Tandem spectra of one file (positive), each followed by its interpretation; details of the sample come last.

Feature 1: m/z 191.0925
[66.034,4] "C4H4N+"|[80.049,1] "C5H6N+"|[84.044,6] "C4H6NO+"|[107.060,16] "C6H7N2+ (loss of C3H4N2O)"|[108.056,6] "C5H6N3+ (loss of C4H5NO)"|
[108.063,1]|[108.081,1] "C7H10N+ (loss of C2HN3O)"|[109.040,4] "C5H5N2O+ (loss of C4H6N2)"|[109.076,1] "C6H9N2+ (loss of C3H2N2O)"|[110.060,1] "C6H8NO+ (loss of C3H3N3)"|
[121.076,2] "C7H9N2+ (loss of C2H2N2O)"|[124.087,1] "C6H10N3+ (loss of C3HNO)"|[125.071,12] "C6H9N2O+ (loss of C3H2N2)"|[134.097,1]|[148.087,11] "C8H10N3+ (loss of HNCO)"|
[148.111,7]|[149.071,6] "C8H9N2O+ (loss of CH2N2)"|[149.082,7] "C7H9N4+ (loss of C2H2O)"|[149.107,4]|[150.055,2]|
[150.066,11] "C7H8N3O+ (loss of C2H3N)"|[150.077,7]|[150.089,1]|[150.102,5]|[150.114,1]|
[150.127,1]|[151.061,1] "C6H7N4O+ (loss of C3H4)"|[162.103,1]|[163.086,1]|[163.098,2] "C8H11N4+ (loss of CO)"|
[164.119,1]|[172.086,1]|[173.082,6] "C9H9N4+ (loss of H2O)"|[173.107,2]|[174.066,4] "C9H8N3O+ (loss of NH3)"|
[191.093,100] "precursor"
Annotation: Ion formula C9H11N4O+; adduct and structure open. It comes off at 11.7 min.

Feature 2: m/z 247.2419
[55.055,8] "C4H7+"|[57.070,5] "C4H9+"|[67.054,28] "C5H7+"|[69.028,3]|[69.070,20] "C5H9+"|
[79.054,20] "C6H7+"|[81.070,54] "C6H9+"|[83.086,15] "C6H11+"|[93.070,52] "C7H9+"|[95.085,63] "C7H11+"|
[97.101,15] "C7H13+"|[107.085,50] "C8H11+"|[109.101,24] "C8H13+"|[121.101,75] "C9H13+"|[123.117,7] "C9H15+"|
[124.087,19]|[135.117,70] "C10H15+"|[137.132,5] "C10H17+"|[149.132,44] "C11H17+ (loss of C7H14)"|[150.136,5]|
[151.149,6] "C11H19+ (loss of C7H12)"|[163.148,37] "C12H19+ (loss of C6H12)"|[165.165,4] "C12H21+ (loss of C6H10)"|[177.164,16] "C13H21+ (loss of C5H10)"|[191.179,18] "C14H23+ (loss of C4H8)"|
[247.242,100] "precursor"
Annotation: Ion formula C18H31+; adduct and structure open. It comes off at 8.3 min.

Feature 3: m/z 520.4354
[57.070,18] "C4H9+"|[71.086,5] "C5H11+"|[82.875,2]|[107.049,3]|[135.044,3]|
[149.060,16] "C9H9O2+"|[177.054,100] "C10H9O3+"|[178.057,4]|[195.065,4] "C10H11O4+"|[205.122,4]|
[213.075,4]|[224.753,3]|[233.117,4] "C14H17O3+"|[243.814,3]|[273.799,3]|
[361.961,3]
Annotation: Ion C32H58NO4+, likely [M+NH4]+ of C32H54O4; structure open. It comes off at 10.0 min.

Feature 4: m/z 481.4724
[82.963,7]|[169.954,8]|[179.013,7]|[225.232,28] "C14H29N2+"|[226.216,86] "C14H28NO+"|
[243.243,11] "C14H31N2O+"|[281.295,32] "C18H37N2+"|[282.278,100] "C18H36NO+"|[397.949,8]
Annotation: Ion C30H61N2O2+, likely [M+H]+ of C30H60N2O2; structure open. It comes off at 9.7 min.
Candidates for C30H60N2O2 [M+H]+, with the chance of each: 0.18 CCCCCCCCCCCCCCCC(=O)NCCNC(=O)CCCCCCCCCCC (in silico); 0.82 none of these

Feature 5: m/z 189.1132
[66.034,1]|[95.060,1]|[102.988,1]|[107.060,6] "C6H7N2+ (loss of C4H6N2)"|[108.056,4] "C5H6N3+ (loss of C5H7N)"|
[120.080,1]|[125.071,1]|[130.066,1]|[131.061,1]|[147.092,4] "C9H11N2+ (loss of CH2N2)"|
[147.931,1]|[148.087,21] "C8H10N3+ (loss of C2H3N)"|[149.071,3]|[149.082,4] "C7H9N4+ (loss of C3H4)"|[149.094,1]|
[149.107,1]|[150.115,1]|[161.108,1]|[162.103,1] "C9H12N3+ (loss of HCN)"|[171.092,1]|
[172.087,24] "C10H10N3+ (loss of NH3)"|[173.082,5] "C9H9N4+ (loss of CH4)"|[189.114,100] "precursor"
Annotation: Ion formula C10H13N4+; adduct and structure open. It comes off at 11.8 min.

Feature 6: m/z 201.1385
[117.959,1]|[172.099,2] "C11H12N2+•"|[186.115,2] "C12H14N2+•"|[201.138,100] "precursor"
Annotation: Ion C13H17N2+, likely [M+H]+ of C13H16N2; structure open. It comes off at 9.6 min.
Candidates for C13H16N2 [M+H]+, with the chance of each: 0.06 3-ethyl-2,4-dimethyl-5-(1H-pyrrol-2-ylmethylidene)pyrrole, CCC1=C(C)C(=Cc2ccc[nH]2)N=C1C; 0.04 8-methyl-2-propylquinolin-4-amine, CCCc1cc(N)c2cccc(C)c2n1; 0.90 none of these

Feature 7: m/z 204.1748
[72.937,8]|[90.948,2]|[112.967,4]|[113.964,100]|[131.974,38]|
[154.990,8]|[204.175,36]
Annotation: Unassigned. It comes off at 9.2 min.

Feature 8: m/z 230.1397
[55.070,2]|[86.047,2]|[107.060,3] "C6H7N2+"|[123.860,2]|[133.024,2]|
[148.087,33] "C8H10N3+ (loss of C4H6N2)"|[188.094,4] "C9H10N5+ (loss of C3H6)"|[188.119,3] "C11H14N3+ (loss of CH2N2)"|[189.114,8] "C10H13N4+ (loss of C2H3N)"|[193.849,2]|
[214.101,2]|[230.141,100] "precursor"
Annotation: Ion C12H16N5+, likely [M+H]+ of C12H15N5; structure open. It comes off at 11.8 min.
Candidates for C12H15N5 [M+H]+, with the chance of each: 0.32 Cc1cc(Nc2cc(C)nc(C)n2)nc(C)n1; 0.68 none of these

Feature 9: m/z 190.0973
[66.034,5] "C4H4N+"|[80.049,1]|[83.060,1]|[84.044,7] "C4H6NO+"|[107.060,29] "C6H7N2+ (loss of C4H5NO)"|
[108.044,1] "C6H6NO+ (loss of C4H6N2)"|[108.056,5] "C5H6N3+ (loss of C5H6O)"|[108.063,1]|[109.039,1]|[121.076,1] "C7H9N2+ (loss of C3H3NO)"|
[121.087,1]|[122.071,1]|[122.083,1]|[124.075,1]|[125.071,17] "C6H9N2O+ (loss of C4H3N)"|
[131.060,1]|[132.080,1]|[134.096,1]|[135.091,1]|[146.096,1]|
[147.091,4] "C9H11N2+ (loss of HNCO)"|[148.087,22] "C8H10N3+ (loss of C2H2O)"|[148.112,6]|[149.022,1]|[149.070,5] "C8H9N2O+ (loss of C2H3N)"|
[149.081,10]|[150.054,3]|[150.065,3] "C7H8N3O+ (loss of C3H4)"|[150.114,1]|[162.102,4] "C9H12N3+ (loss of CO)"|
[163.086,1]|[163.122,1]|[172.087,7] "C10H10N3+ (loss of H2O)"|[173.083,6]|[173.106,1]|
[190.096,100] "precursor"
Annotation: Ion formula C10H12N3O+; adduct and structure open. It comes off at 11.8 min.

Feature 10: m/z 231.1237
[107.061,14] "C6H7N2+"|[109.076,11] "C6H9N2+"|[124.087,10] "C6H10N3+"|[148.087,100] "C8H10N3+ (loss of C4H5NO)"|[149.071,33] "C8H9N2O+ (loss of C4H6N2)"|
[149.083,62] "C7H9N4+ (loss of C5H6O)"|[172.088,9] "C10H10N3+ (loss of C2H5NO)"|[173.083,8] "C9H9N4+ (loss of C3H6O)"|[182.148,7]|[186.104,9]|
[189.114,70] "C10H13N4+ (loss of C2H2O)"|[190.058,9]|[190.096,21]|[190.135,9]|[213.114,14] "C12H13N4+ (loss of H2O)"|
[231.125,94] "precursor"
Annotation: Ion formula C12H15N4O+; adduct and structure open. It comes off at 11.8 min.

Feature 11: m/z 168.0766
[59.061,4] "C2H7N2+"|[66.001,2]|[70.065,2]|[84.044,12] "C4H6NO+ (loss of C3H4N2O)"|[85.040,5] "C3H5N2O+ (loss of C4H5NO)"|
[110.060,4]|[117.960,13]|[118.967,3]|[125.071,10] "C6H9N2O+ (loss of HNCO)"|[125.082,17]|
[125.090,3]|[125.964,3]|[126.066,100] "C5H8N3O+ (loss of C2H2O)"|[126.077,15]|[127.050,6] "C5H7N2O2+ (loss of C2H3N)"|
[127.061,33]|[127.131,3]|[139.085,3]|[140.092,4]|[149.071,5]|
[150.066,77] "C7H8N3O+ (loss of H2O)"|[168.076,69] "precursor"
Annotation: Ion C7H10N3O2+, likely [M+H]+ of C7H9N3O2; structure open. It comes off at 11.7 min.
Candidates for C7H9N3O2 [M+H]+, with the chance of each: 0.09 N-(6-methoxypyrimidin-4-yl)acetamide, COc1cc(NC(C)=O)ncn1; 0.04 N-(4-methyl-6-oxo-1H-pyrimidin-2-yl)acetamide, CC(=O)Nc1nc(C)cc(=O)[nH]1; 0.87 none of these

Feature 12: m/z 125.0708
[56.050,1]|[59.061,1]|[83.060,4] "C4H7N2+ (loss of C2H2O)"|[84.044,40] "C4H6NO+ (loss of C2H3N)"|[84.055,7]|
[85.047,1]|[97.076,1]|[107.060,2] "C6H7N2+ (loss of H2O)"|[125.071,100] "precursor"
Annotation: Ion formula C6H9N2O+; adduct and structure open. Class: Diazines. It comes off at 11.8 min.

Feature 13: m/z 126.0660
[56.050,2]|[57.935,2]|[59.061,7] "C2H7N2+ (loss of C3HNO)"|[68.013,2]|[83.060,3] "C4H7N2+ (loss of HNCO)"|
[84.044,51] "C4H6NO+ (loss of CH2N2)"|[84.056,11] "C3H6N3+ (loss of C2H2O)"|[84.081,1]|[84.938,1]|[85.040,4] "C3H5N2O+ (loss of C2H3N)"|
[85.047,3]|[97.076,2]|[102.948,2]|[107.060,2]|[116.972,1]|
[126.066,100] "precursor"
Annotation: Ion C5H8N3O+, likely [M+H]+ of C5H7N3O; structure open. Class: Diazines. It comes off at 11.8 min.
Candidates for C5H7N3O [M+H]+, with the chance of each: 0.40 2-amino-4-hydroxy-6-methylpyrimidine, Cc1cc(O)nc(N)n1; 0.60 none of these

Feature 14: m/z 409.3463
[81.070,16] "C6H9+"|[95.086,48] "C7H11+"|[106.874,7]|[107.086,27] "C8H11+"|[109.101,30] "C8H13+"|
[119.086,15] "C9H11+"|[121.101,33] "C9H13+"|[123.117,11] "C9H15+"|[131.086,7] "C10H11+"|[133.101,12] "C10H13+"|
[134.845,6]|[135.117,17] "C10H15+"|[147.116,8] "C11H15+"|[149.133,12] "C11H17+"|[159.117,31] "C12H15+"|
[161.133,16] "C12H17+"|[163.149,29] "C12H19+"|[173.132,16] "C13H17+"|[175.149,28] "C13H19+"|[177.164,46] "C13H21+"|
[187.149,32] "C14H19+"|[189.165,17] "C14H21+"|[201.163,84] "C15H21+"|[203.180,27] "C15H23+"|[215.180,48] "C16H23+"|
[231.205,8]|[241.198,9]|[249.906,9]|[257.226,10] "C19H29+"|[269.226,8] "C20H29+"|
[391.336,11] "C29H43+ (loss of H2O)"|[409.346,100] "precursor"
Annotation: Ion formula C29H45O+; adduct and structure open. It comes off at 8.0 min.

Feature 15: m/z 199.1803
[69.070,7] "C5H9+"|[74.097,100] "C4H12N+"|[76.933,6]|[82.945,4]|[83.085,6] "C6H11+"|
[91.054,17] "C7H7+"|[100.076,37] "C5H10NO+ (loss of C6H13N)"|[102.972,4]|[110.010,4]|[115.964,16]|
[117.959,58]|[134.973,6]|[135.970,26]|[158.154,6] "C9H20NO+ (loss of C2H3N)"|[161.895,4]|
[166.809,5]|[199.181,25] "precursor"
Annotation: Ion C11H23N2O+, likely [M+H]+ of C11H22N2O; structure open. Class: Organic carbonic acids and derivatives. It comes off at 8.4 min.
Candidates for C11H22N2O [M+H]+, with the chance of each: 0.38 3-cyclohexyl-1,1-diethylurea, CCN(CC)C(=O)NC1CCCCC1; 0.62 none of these

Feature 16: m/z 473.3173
[57.070,14] "C4H9+"|[74.958,3]|[82.995,3]|[182.117,3]|[211.143,3]|
[249.067,33] "C13H14O3P+"|[305.129,50] "C17H22O3P+"|[361.192,100] "C21H30O3P+"|[362.196,14]|[417.253,28]
Annotation: Ion C29H46O3P+, likely [M+H]+ of C29H45O3P; structure open. Class: Benzene and substituted derivatives. It comes off at 9.0 min.
Candidates for C29H45O3P [M+H]+, with the chance of each: 0.25 CC(C)(C)c1ccc(OP(C)(=O)Oc2ccc(C(C)(C)C)cc2C(C)(C)C)c(C(C)(C)C)c1; 0.14 bis(2,4-ditert-butylphenyl) methyl phosphite, COP(Oc1ccc(C(C)(C)C)cc1C(C)(C)C)Oc1ccc(C(C)(C)C)cc1C(C)(C)C; 0.11 Cc1cc(C(C)(C)C)c(OP(O)Oc2ccc(C(C)(C)C)cc2C(C)(C)C)c(C(C)(C)C)c1; 0.50 none of these

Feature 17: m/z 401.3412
[57.070,6] "C4H9+"|[58.977,6]|[95.086,15] "C7H11+"|[97.065,10] "C6H9O+"|[109.102,7] "C8H13+"|
[133.101,10] "C10H13+"|[157.101,10] "C12H13+"|[296.898,8]|[365.320,10] "C27H41+ (loss of 2 H2O)"|[383.332,100] "C27H43O+ (loss of H2O)"|
[401.342,15] "precursor"
Annotation: Ion formula C27H45O2+; adduct and structure open. Class: Steroids and steroid derivatives. It comes off at 8.4 min.

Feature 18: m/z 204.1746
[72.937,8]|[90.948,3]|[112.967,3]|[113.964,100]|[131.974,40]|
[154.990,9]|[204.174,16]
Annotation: Unassigned. It comes off at 8.9 min.

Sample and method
Sample origin: Rattus norvegicus
MS platform: Q Exactive
Preparation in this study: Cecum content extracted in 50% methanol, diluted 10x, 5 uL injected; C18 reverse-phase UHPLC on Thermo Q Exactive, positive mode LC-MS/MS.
Setting: site NY
Method: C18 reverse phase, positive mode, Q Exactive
Extract: 50% MeOH
Material: cecum
Study: CMI - SEED - Cecum Metabolomics
